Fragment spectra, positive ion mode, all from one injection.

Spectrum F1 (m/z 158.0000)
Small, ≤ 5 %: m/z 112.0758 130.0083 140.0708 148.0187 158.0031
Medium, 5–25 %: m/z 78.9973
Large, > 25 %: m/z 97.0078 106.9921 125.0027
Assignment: Unassigned. Observed at 117 s.

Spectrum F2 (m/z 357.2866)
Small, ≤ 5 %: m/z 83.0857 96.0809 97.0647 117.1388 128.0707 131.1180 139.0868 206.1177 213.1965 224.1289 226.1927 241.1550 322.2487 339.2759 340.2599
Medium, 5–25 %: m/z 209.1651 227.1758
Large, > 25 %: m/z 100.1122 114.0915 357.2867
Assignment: Ion C18H37N4O3+, likely [M+H]+ of C18H36N4O3; structure open. Observed at 158 s.
Peaks:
m/z 357.2867 C18H37N4O3+ precursor
m/z 340.2599 C18H34N3O3+ (loss of NH3)
m/z 339.2759 C18H35N4O2+ (loss of H2O)
m/z 322.2487 C18H32N3O2+ (loss of H2O + NH3)
m/z 241.1550 C12H21N2O3+ (loss of C6H16N2)
m/z 227.1758 C12H23N2O2+ (loss of C6H14N2O)
m/z 213.1965 C12H25N2O+ (loss of C6H12N2O2)
m/z 209.1651 C12H21N2O+ (loss of C6H16N2O2)
m/z 131.1180 C6H15N2O+
m/z 128.0707 C6H10NO2+
m/z 117.1388 C6H17N2+
m/z 114.0915 C6H12NO+
m/z 100.1122 C6H14N+
m/z 96.0809 C6H10N+

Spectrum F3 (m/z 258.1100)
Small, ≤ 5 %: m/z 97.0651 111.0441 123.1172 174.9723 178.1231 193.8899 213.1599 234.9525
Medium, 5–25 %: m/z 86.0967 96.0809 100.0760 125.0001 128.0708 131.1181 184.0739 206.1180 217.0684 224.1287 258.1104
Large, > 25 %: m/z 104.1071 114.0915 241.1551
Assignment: The ion is C8H21NO6P+. Observed at 43 s.
Peaks:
m/z 258.1104 C8H21NO6P+ precursor
m/z 184.0739 C5H15NO4P+ (loss of C3H6O2)
m/z 128.0708 C6H10NO2+ (loss of C2H11O4P)
m/z 125.0001 C2H6O4P+ (loss of C6H15NO2)
m/z 114.0915 C6H12NO+ (loss of C2H9O5P)
m/z 104.1071 C5H14NO+ (loss of C3H7O5P)
m/z 100.0760 C5H10NO+ (loss of C3H11O5P)
m/z 96.0809 C6H10N+ (loss of C2H11O6P)
m/z 86.0967 C5H12N+ (loss of C3H9O6P)

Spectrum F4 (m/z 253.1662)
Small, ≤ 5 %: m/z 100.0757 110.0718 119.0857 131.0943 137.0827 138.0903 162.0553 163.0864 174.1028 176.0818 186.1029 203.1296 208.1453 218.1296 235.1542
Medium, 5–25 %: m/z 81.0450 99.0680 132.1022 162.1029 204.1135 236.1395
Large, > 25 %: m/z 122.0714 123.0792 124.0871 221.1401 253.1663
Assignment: The ion is C12H21N4O2+. Observed at 52 s.
Peaks:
m/z 253.1663 C12H21N4O2+ precursor
m/z 236.1395 C12H18N3O2+ (loss of NH3)
m/z 218.1296 C12H16N3O+ (loss of H2O + NH3)
m/z 204.1135 C11H14N3O+ (loss of CH7NO)
m/z 162.1029 C9H12N3+ (loss of C3H9NO2)
m/z 132.1022 C6H14NO2+ (loss of C6H7N3)
m/z 124.0871 C6H10N3+ (loss of C6H11NO2)
m/z 123.0792 C6H9N3+•
m/z 122.0714 C6H8N3+ (loss of C6H13NO2)
m/z 100.0757 C5H10NO+ (loss of C7H11N3O)
m/z 81.0450 C4H5N2+ (loss of C8H16N2O2)

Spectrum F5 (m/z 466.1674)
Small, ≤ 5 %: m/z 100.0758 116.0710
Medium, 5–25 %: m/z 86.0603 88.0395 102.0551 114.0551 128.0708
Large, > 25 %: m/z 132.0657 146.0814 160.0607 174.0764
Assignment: The ion is C17H28N3O12+. Observed at 56 s.
Peaks:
m/z 174.0764 C7H12NO4+
m/z 160.0607 C6H10NO4+
m/z 146.0814 C6H12NO3+
m/z 132.0657 C5H10NO3+
m/z 128.0708 C6H10NO2+
m/z 114.0551 C5H8NO2+
m/z 102.0551 C4H8NO2+
m/z 88.0395 C3H6NO2+
m/z 86.0603 C4H8NO+

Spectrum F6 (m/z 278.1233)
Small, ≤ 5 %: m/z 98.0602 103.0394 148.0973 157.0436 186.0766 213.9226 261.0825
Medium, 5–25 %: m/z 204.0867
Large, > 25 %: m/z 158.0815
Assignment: Ion C11H20NO7+, likely [M+H]+ of C11H19NO7; structure open. Observed at 149 s.
Peaks:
m/z 204.0867 C8H14NO5+ (loss of C3H6O2)
m/z 158.0815 C7H12NO3+ (loss of C4H8O4)
m/z 98.0602 C5H8NO+ (loss of C6H12O6)

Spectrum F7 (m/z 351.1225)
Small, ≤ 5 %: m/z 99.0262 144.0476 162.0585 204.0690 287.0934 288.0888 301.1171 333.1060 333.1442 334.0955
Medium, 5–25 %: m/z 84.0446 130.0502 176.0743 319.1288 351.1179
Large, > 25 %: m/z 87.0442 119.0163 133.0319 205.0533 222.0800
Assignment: Ion C13H23N2O7S+, likely [M+H]+ of C13H22N2O7S; structure open. Observed at 172 s.
Peaks:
m/z 222.0800 C8H16NO4S+ (loss of C5H7NO3)
m/z 205.0533 C8H13O4S+ (loss of C5H10N2O3)
m/z 176.0743 C7H14NO2S+ (loss of C6H9NO5)
m/z 144.0476 C6H10NOS+
m/z 133.0319 C5H9O2S+
m/z 130.0502 C5H8NO3+
m/z 119.0163 C4H7O2S+
m/z 87.0442 C4H7O2+
m/z 84.0446 C4H6NO+

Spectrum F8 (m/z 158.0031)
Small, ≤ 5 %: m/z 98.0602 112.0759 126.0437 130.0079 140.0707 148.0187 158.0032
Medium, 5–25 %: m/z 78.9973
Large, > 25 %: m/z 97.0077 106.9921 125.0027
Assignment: No annotation. Observed at 100 s.

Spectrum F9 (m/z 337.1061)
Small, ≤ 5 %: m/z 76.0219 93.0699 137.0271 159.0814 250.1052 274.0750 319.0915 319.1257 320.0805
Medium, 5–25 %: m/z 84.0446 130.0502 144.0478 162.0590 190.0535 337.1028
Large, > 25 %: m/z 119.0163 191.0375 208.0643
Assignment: Glutamyl-S-(C4H7O2)-Cysteine, CC(CSCC(NC(=O)CCC(N)C(=O)O)C(=O)O)C(=O)O or a close isomer (C12H20N2O7S, [M+H]+). Class: Carboxylic acids and derivatives. Observed at 96 s.
Possible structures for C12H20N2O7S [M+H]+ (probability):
Glutamyl-S-(C4H7O2)-Cysteine, CC(CSCC(NC(=O)CCC(N)C(=O)O)C(=O)O)C(=O)O, p=0.29
something else, p=0.71
Peaks:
m/z 337.1028 C12H21N2O7S+ precursor
m/z 208.0643 C7H14NO4S+ (loss of C5H7NO3)
m/z 191.0375 C7H11O4S+ (loss of C5H10N2O3)
m/z 190.0535 C7H12NO3S+ (loss of C5H9NO4)
m/z 162.0590 C6H12NO2S+ (loss of C6H9NO5)
m/z 144.0478 C6H10NOS+ (loss of C6H11NO6)
m/z 130.0502 C5H8NO3+
m/z 119.0163 C4H7O2S+
m/z 84.0446 C4H6NO+

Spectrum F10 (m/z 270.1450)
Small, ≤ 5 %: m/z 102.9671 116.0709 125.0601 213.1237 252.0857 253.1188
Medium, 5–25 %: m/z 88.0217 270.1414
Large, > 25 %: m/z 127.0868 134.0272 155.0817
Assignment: Ion C12H20N3O4+, likely [M+H]+ of C12H19N3O4; structure open. Observed at 73 s.
Possible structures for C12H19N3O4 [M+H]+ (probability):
Gly-Pro-Pro, NCC(=O)N1CCCC1C(=O)N1CCCC1C(=O)O, p=0.56
something else, p=0.44
Peaks:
m/z 213.1237 C10H17N2O3+ (loss of C2H3NO)
m/z 155.0817 C7H11N2O2+ (loss of C5H9NO2)
m/z 127.0868 C6H11N2O+ (loss of C6H9NO3)
m/z 116.0709 C5H10NO2+ (loss of C7H10N2O2)

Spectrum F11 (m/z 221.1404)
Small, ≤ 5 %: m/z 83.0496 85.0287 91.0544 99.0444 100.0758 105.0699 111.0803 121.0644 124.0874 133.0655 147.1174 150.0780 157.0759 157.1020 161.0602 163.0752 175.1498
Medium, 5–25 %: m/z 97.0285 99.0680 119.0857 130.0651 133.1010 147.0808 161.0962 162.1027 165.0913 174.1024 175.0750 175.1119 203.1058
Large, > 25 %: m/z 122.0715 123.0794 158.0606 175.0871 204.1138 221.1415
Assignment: Unassigned. Observed at 52 s.

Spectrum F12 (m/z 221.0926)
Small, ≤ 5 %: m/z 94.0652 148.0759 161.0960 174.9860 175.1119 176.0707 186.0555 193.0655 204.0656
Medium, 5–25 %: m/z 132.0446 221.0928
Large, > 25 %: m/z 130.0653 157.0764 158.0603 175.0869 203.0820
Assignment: The ion is C11H13N2O3+. May be an in-source fragment. Observed at 64 s.
Peaks:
m/z 221.0928 C11H13N2O3+ precursor
m/z 204.0656 C11H10NO3+ (loss of NH3)
m/z 203.0820 C11H11N2O2+ (loss of H2O)
m/z 175.0869 C10H11N2O+ (loss of CH2O2)
m/z 158.0603 C10H8NO+ (loss of CH5NO2)
m/z 157.0764 C10H9N2+ (loss of CH2O2 + H2O)
m/z 132.0446 C8H6NO+ (loss of C3H7NO2)
m/z 130.0653 C9H8N+ (loss of C2H5NO3)

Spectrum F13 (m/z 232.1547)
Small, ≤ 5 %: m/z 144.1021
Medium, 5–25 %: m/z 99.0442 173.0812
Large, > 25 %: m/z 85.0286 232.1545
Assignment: The ion is C11H22NO4+. Observed at 41 s.
Peaks:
m/z 232.1545 C11H22NO4+ precursor
m/z 173.0812 C8H13O4+ (loss of C3H9N)
m/z 99.0442 C5H7O2+ (loss of C6H15NO2)
m/z 85.0286 C4H5O2+ (loss of C7H17NO2)

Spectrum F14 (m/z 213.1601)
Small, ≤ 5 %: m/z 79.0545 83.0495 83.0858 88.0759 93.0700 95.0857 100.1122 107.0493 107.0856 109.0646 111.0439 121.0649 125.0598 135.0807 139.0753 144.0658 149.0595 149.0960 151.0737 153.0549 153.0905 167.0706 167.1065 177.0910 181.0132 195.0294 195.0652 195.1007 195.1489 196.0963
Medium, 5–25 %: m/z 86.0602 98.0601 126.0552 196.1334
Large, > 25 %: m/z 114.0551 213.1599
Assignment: The ion is C11H21N2O2+. Observed at 158 s.
Peaks:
m/z 213.1599 C11H21N2O2+ precursor
m/z 196.1334 C11H18NO2+ (loss of NH3)
m/z 149.0960 C10H13O+ (loss of CH8N2O)
m/z 139.0753 C8H11O2+ (loss of C3H10N2)
m/z 126.0552 C6H8NO2+ (loss of C5H13N)
m/z 125.0598 C7H9O2+ (loss of C4H12N2)
m/z 121.0649 C8H9O+ (loss of C3H12N2O)
m/z 114.0551 C5H8NO2+ (loss of C6H13N)
m/z 107.0856 C8H11+ (loss of C3H10N2O2)
m/z 100.1122 C6H14N+ (loss of C5H7NO2)
m/z 98.0601 C5H8NO+ (loss of C6H13NO)
m/z 88.0759 C4H10NO+ (loss of C7H11NO)
m/z 86.0602 C4H8NO+ (loss of C7H13NO)
m/z 83.0858 C6H11+ (loss of C5H10N2O2)

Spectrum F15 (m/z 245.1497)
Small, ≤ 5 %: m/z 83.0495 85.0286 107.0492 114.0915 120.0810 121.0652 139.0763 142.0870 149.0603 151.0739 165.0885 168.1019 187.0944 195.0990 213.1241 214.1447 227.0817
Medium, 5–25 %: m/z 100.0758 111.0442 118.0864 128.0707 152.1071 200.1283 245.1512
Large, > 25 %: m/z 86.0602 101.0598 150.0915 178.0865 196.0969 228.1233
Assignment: The ion is C11H21N2O4+. Observed at 158 s.
Peaks:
m/z 245.1512 C11H21N2O4+ precursor
m/z 228.1233 C11H18NO4+ (loss of NH3)
m/z 200.1283 C10H18NO3+ (loss of CH3NO)
m/z 196.0969 C10H14NO3+ (loss of CH7NO)
m/z 178.0865 C10H12NO2+ (loss of CH9NO2)
m/z 152.1071 C9H14NO+ (loss of C2H7NO3)
m/z 150.0915 C9H12NO+ (loss of C2H9NO3)
m/z 128.0707 C6H10NO2+ (loss of C5H11NO2)
m/z 120.0810 C8H10N+ (loss of C3H11NO4)
m/z 118.0864 C5H12NO2+ (loss of C6H9NO2)
m/z 114.0915 C6H12NO+ (loss of C5H9NO3)
m/z 111.0442 C6H7O2+ (loss of C5H14N2O2)
m/z 101.0598 C5H9O2+ (loss of C6H12N2O2)
m/z 100.0758 C5H10NO+ (loss of C6H11NO3)
m/z 86.0602 C4H8NO+ (loss of C7H13NO3)

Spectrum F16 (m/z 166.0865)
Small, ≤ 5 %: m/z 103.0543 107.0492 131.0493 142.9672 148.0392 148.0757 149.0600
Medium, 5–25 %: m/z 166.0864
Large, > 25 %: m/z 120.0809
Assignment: The ion is C9H12NO2+. Observed at 59 s.
Peaks:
m/z 166.0864 C9H12NO2+ precursor
m/z 120.0809 C8H10N+ (loss of CH2O2)
m/z 103.0543 C8H7+ (loss of CH5NO2)

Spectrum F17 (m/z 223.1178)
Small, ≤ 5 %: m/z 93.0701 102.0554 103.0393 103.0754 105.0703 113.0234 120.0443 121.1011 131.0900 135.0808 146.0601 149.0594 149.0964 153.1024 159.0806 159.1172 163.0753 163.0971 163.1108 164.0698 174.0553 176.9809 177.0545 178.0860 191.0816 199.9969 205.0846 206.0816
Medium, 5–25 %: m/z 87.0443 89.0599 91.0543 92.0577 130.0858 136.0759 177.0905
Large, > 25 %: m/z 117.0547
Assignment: Ion C9H19O6+, likely [M+H]+ of C9H18O6; structure open. Observed at 171 s.
Peaks:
m/z 163.0971 C7H15O4+ (loss of C2H4O2)
m/z 117.0547 C5H9O3+ (loss of C4H10O3)
m/z 113.0234 C5H5O3+ (loss of C4H14O3)
m/z 103.0754 C5H11O2+ (loss of C4H8O4)
m/z 91.0543 C7H7+ (loss of C2H12O6)
m/z 89.0599 C4H9O2+ (loss of C5H10O4)
m/z 87.0443 C4H7O2+ (loss of C5H12O4)

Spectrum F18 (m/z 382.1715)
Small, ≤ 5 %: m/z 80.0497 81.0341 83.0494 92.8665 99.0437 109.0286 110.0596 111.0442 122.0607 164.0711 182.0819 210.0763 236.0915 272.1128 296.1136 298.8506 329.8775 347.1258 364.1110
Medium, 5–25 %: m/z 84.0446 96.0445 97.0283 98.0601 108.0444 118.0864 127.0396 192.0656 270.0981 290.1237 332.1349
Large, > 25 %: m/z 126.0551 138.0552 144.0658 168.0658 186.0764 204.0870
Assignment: Ion C15H28NO10+, likely [M+H]+ of C15H27NO10; structure open. Observed at 66 s.
Peaks:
m/z 332.1349 C14H22NO8+ (loss of CH6O2)
m/z 290.1237 C12H20NO7+ (loss of C3H8O3)
m/z 270.0981 C12H16NO6+ (loss of C3H12O4)
m/z 210.0763 C10H12NO4+ (loss of C5H16O6)
m/z 204.0870 C8H14NO5+ (loss of C7H14O5)
m/z 192.0656 C10H10NO3+ (loss of C5H18O7)
m/z 186.0764 C8H12NO4+ (loss of C7H16O6)
m/z 168.0658 C8H10NO3+
m/z 144.0658 C6H10NO3+
m/z 138.0552 C7H8NO2+
m/z 127.0396 C6H7O3+
m/z 126.0551 C6H8NO2+
m/z 118.0864 C5H12NO2+
m/z 108.0444 C6H6NO+
m/z 98.0601 C5H8NO+
m/z 97.0283 C5H5O2+
m/z 96.0445 C5H6NO+
m/z 84.0446 C4H6NO+

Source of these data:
Organism: Pseudo-nitzschia multiseries
Mass spectrometer: Q-Exactive
Study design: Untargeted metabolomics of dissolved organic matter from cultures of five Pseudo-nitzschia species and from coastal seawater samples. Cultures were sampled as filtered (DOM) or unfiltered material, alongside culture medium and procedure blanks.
Extract: unfiltered
Material: culture dissolved organic matter
Dataset: Pseudonitzschia Metabolomes
Accession: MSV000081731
